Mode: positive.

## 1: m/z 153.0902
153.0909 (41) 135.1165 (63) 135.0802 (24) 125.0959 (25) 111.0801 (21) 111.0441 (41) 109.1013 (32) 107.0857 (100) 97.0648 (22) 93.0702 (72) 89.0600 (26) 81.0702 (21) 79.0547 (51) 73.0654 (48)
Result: Ion formula C9H13O2+; adduct and structure open. Elutes at 7.5 min.
Peak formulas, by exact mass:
- 73.0654: C4H9O+
- 79.0547: C6H7+
- 81.0702: C6H9+
- 93.0702: C7H9+
- 97.0648: C6H9O+
- 107.0857: C8H11+
- 109.1013: C8H13+
- 111.0441: C6H7O2+
- 111.0801: C7H11O+
- 125.0959: C8H13O+
- 135.0802: C9H11O+
- 153.0909: C9H13O2+ precursor

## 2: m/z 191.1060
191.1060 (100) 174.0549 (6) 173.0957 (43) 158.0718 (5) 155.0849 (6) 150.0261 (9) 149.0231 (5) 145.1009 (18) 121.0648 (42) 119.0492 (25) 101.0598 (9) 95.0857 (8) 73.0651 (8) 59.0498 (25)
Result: Ion formula C12H15O2+; adduct and structure open. Elutes at 7.1 min.
Peak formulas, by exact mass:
- 59.0498: C3H7O+
- 73.0651: C4H9O+
- 95.0857: C7H11+
- 101.0598: C5H9O2+
- 119.0492: C8H7O+
- 121.0648: C8H9O+
- 145.1009: C11H13+
- 155.0849: C12H11+
- 158.0718: C11H10O+•
- 173.0957: C12H13O+
- 191.1060: C12H15O2+ precursor

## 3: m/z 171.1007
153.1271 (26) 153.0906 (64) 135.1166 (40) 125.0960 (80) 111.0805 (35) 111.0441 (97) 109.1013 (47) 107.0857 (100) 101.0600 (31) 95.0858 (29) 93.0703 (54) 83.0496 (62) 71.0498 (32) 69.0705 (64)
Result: Likely formula C9H14O3 ([M+H]+, ion C9H15O3+). Elutes at 7.6 min.
Peak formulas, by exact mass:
- 69.0705: C5H9+
- 71.0498: C4H7O+
- 83.0496: C5H7O+
- 93.0703: C7H9+
- 95.0858: C7H11+
- 101.0600: C5H9O2+
- 107.0857: C8H11+
- 109.1013: C8H13+
- 111.0441: C6H7O2+
- 111.0805: C7H11O+
- 125.0960: C8H13O+
- 153.0906: C9H13O2+

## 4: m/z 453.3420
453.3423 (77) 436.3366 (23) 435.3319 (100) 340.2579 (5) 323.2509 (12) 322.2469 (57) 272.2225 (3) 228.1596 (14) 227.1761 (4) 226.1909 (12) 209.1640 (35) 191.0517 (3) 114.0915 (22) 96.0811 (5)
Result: Ion formula C24H45N4O4+; adduct and structure open. Elutes at 7.4 min.
Peak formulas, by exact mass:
- 96.0811: C6H10N+
- 114.0915: C6H12NO+
- 209.1640: C12H21N2O+
- 226.1909: C12H24N3O+
- 228.1596: C12H22NO3+
- 340.2579: C18H34N3O3+
- 435.3319: C24H43N4O3+
- 453.3423: C24H45N4O4+ precursor

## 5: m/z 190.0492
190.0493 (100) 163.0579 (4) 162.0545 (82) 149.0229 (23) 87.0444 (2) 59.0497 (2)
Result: Likely formula C10H7NO3 ([M+H]+, ion C10H8NO3+). Elutes at 7.3 min.
Peak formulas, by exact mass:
- 149.0229: C8H5O3+
- 162.0545: C9H8NO2+
- 190.0493: C10H8NO3+ precursor
Chance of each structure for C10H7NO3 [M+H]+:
- Kynurenic acid, O=C(O)c1cc(=O)c2ccccc2[nH]1, p=0.44
- not listed, p=0.56

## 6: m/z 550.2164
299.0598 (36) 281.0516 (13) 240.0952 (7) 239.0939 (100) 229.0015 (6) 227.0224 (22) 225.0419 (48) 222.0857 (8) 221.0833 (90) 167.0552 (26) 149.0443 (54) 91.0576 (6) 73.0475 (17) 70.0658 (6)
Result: Not annotated. Elutes at 6.7 min.

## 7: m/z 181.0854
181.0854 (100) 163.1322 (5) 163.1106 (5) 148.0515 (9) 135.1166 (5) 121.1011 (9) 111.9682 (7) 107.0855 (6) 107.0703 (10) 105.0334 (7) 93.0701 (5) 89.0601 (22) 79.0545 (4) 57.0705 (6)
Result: Ion formula C10H13O3+; adduct and structure open. Elutes at 7.5 min.
Peak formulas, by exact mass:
- 57.0705: C4H9+
- 79.0545: C6H7+
- 89.0601: C4H9O2+
- 93.0701: C7H9+
- 105.0334: C7H5O+
- 107.0855: C8H11+
- 148.0515: C9H8O2+•
- 181.0854: C10H13O3+ precursor

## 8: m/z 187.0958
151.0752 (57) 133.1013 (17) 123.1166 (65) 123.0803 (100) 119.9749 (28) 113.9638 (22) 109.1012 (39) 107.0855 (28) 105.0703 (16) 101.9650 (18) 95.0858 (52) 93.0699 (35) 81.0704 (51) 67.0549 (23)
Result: Ion formula C9H15O4+; adduct and structure open. Elutes at 6.9 min.
Peak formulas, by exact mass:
- 67.0549: C5H7+
- 81.0704: C6H9+
- 93.0699: C7H9+
- 95.0858: C7H11+
- 105.0703: C8H9+
- 107.0855: C8H11+
- 109.1012: C8H13+
- 123.0803: C8H11O+
- 151.0752: C9H11O2+

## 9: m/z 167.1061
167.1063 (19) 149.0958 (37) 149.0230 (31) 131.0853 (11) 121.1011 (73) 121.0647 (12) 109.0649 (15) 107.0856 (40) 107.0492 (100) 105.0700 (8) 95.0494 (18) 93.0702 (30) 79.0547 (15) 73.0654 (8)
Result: Ion formula C10H15O2+; adduct and structure open. Elutes at 7.5 min.
Peak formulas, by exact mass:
- 73.0654: C4H9O+
- 79.0547: C6H7+
- 93.0702: C7H9+
- 95.0494: C6H7O+
- 105.0700: C8H9+
- 107.0492: C7H7O+
- 107.0856: C8H11+
- 109.0649: C7H9O+
- 121.0647: C8H9O+
- 121.1011: C9H13+
- 131.0853: C10H11+
- 149.0958: C10H13O+
- 167.1063: C10H15O2+ precursor

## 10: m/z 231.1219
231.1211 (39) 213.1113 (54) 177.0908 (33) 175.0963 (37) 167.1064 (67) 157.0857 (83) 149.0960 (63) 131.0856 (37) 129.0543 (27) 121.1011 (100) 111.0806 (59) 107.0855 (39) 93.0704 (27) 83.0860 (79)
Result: Likely formula C11H18O5 ([M+H]+, ion C11H19O5+). Elutes at 7.6 min.
Peak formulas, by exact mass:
- 83.0860: C6H11+
- 93.0704: C7H9+
- 107.0855: C8H11+
- 111.0806: C7H11O+
- 121.1011: C9H13+
- 129.0543: C6H9O3+
- 131.0856: C10H11+
- 149.0960: C10H13O+
- 157.0857: C8H13O3+
- 167.1064: C10H15O2+
- 175.0963: C8H15O4+
- 177.0908: C11H13O2+
- 213.1113: C11H17O4+
- 231.1211: C11H19O5+ precursor

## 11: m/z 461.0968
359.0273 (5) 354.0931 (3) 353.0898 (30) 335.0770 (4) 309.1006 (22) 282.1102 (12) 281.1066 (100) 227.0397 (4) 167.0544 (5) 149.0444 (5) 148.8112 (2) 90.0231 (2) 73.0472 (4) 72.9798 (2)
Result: Unassigned. Elutes at 6.8 min.

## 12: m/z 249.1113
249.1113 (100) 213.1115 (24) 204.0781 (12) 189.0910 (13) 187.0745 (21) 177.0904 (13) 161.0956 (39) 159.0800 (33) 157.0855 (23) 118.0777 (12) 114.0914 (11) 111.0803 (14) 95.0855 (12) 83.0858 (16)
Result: Ion formula C14H17O4+; adduct and structure open. Elutes at 7.4 min.
Peak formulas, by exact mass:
- 83.0858: C6H11+
- 95.0855: C7H11+
- 111.0803: C7H11O+
- 118.0777: C9H10+•
- 157.0855: C8H13O3+
- 159.0800: C11H11O+
- 161.0956: C11H13O+
- 177.0904: C11H13O2+
- 187.0745: C12H11O2+
- 189.0910: C12H13O2+
- 204.0781: C12H12O3+•
- 249.1113: C14H17O4+ precursor

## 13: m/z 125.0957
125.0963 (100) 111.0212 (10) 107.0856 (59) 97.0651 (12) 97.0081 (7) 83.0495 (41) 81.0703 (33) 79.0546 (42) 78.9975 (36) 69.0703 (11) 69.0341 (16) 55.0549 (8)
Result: Ion formula C8H13O+; adduct and structure open. Elutes at 7.3 min.
Peak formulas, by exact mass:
- 55.0549: C4H7+
- 69.0341: C4H5O+
- 69.0703: C5H9+
- 79.0546: C6H7+
- 81.0703: C6H9+
- 83.0495: C5H7O+
- 97.0651: C6H9O+
- 107.0856: C8H11+
- 125.0963: C8H13O+ precursor

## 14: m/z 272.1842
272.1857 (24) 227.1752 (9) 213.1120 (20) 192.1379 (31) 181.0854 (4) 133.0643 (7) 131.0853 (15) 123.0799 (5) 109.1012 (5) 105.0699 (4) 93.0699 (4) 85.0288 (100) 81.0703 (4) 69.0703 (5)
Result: Ion formula C14H26NO4+; adduct and structure open. Elutes at 7.1 min.
Peak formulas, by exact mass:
- 69.0703: C5H9+
- 85.0288: C4H5O2+
- 93.0699: C7H9+
- 105.0699: C8H9+
- 109.1012: C8H13+
- 123.0799: C8H11O+
- 131.0853: C10H11+
- 133.0643: C9H9O+
- 192.1379: C12H18NO+
- 213.1120: C11H17O4+
- 272.1857: C14H26NO4+ precursor

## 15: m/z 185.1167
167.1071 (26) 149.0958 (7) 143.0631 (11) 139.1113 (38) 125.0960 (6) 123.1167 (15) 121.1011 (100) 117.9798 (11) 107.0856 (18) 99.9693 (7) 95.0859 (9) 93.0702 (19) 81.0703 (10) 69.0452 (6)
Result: Likely formula C10H16O3 ([M+H]+, ion C10H17O3+). Elutes at 7.3 min.
Peak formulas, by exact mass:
- 81.0703: C6H9+
- 93.0702: C7H9+
- 95.0859: C7H11+
- 107.0856: C8H11+
- 121.1011: C9H13+
- 123.1167: C9H15+
- 125.0960: C8H13O+
- 139.1113: C9H15O+
- 149.0958: C10H13O+
- 167.1071: C10H15O2+

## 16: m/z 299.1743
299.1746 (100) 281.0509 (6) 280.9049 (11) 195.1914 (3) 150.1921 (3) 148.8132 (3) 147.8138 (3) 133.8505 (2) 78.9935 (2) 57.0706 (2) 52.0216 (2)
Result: Unknown. Elutes at 6.6 min.

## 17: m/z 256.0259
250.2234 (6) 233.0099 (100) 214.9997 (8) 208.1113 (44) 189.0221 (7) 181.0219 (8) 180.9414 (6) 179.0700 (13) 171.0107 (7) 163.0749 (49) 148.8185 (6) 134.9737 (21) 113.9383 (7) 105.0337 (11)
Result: Unknown. Elutes at 6.8 min.

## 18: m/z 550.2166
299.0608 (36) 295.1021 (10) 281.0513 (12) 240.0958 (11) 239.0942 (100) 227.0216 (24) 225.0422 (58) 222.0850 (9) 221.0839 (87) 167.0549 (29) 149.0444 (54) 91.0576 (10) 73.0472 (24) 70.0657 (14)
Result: No confident match or formula. Elutes at 7.0 min.

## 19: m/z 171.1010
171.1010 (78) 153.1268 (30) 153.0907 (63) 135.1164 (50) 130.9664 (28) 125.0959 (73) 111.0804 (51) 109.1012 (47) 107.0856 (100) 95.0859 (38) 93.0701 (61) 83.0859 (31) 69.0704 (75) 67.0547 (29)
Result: Ion formula C9H15O3+; adduct and structure open. Elutes at 6.9 min.
Peak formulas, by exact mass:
- 67.0547: C5H7+
- 69.0704: C5H9+
- 83.0859: C6H11+
- 93.0701: C7H9+
- 95.0859: C7H11+
- 107.0856: C8H11+
- 109.1012: C8H13+
- 111.0804: C7H11O+
- 125.0959: C8H13O+
- 153.0907: C9H13O2+
- 171.1010: C9H15O3+ precursor

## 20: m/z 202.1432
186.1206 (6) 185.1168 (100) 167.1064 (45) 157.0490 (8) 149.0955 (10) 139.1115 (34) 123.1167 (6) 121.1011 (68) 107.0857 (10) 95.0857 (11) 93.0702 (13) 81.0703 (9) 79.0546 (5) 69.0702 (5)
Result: Ion formula C10H20NO3+; adduct and structure open. Elutes at 7.5 min.
Peak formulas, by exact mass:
- 69.0702: C5H9+
- 79.0546: C6H7+
- 81.0703: C6H9+
- 93.0702: C7H9+
- 95.0857: C7H11+
- 107.0857: C8H11+
- 121.1011: C9H13+
- 123.1167: C9H15+
- 139.1115: C9H15O+
- 149.0955: C10H13O+
- 167.1064: C10H15O2+
- 185.1168: C10H17O3+

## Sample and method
Listed for the study as a whole: Bacteria, Fungi
MS platform: Q Exactive Plus
Preparation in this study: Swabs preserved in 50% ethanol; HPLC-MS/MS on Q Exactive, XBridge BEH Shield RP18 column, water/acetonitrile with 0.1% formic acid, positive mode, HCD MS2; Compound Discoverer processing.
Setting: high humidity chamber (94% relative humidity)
Material: building material coupon swab
Project: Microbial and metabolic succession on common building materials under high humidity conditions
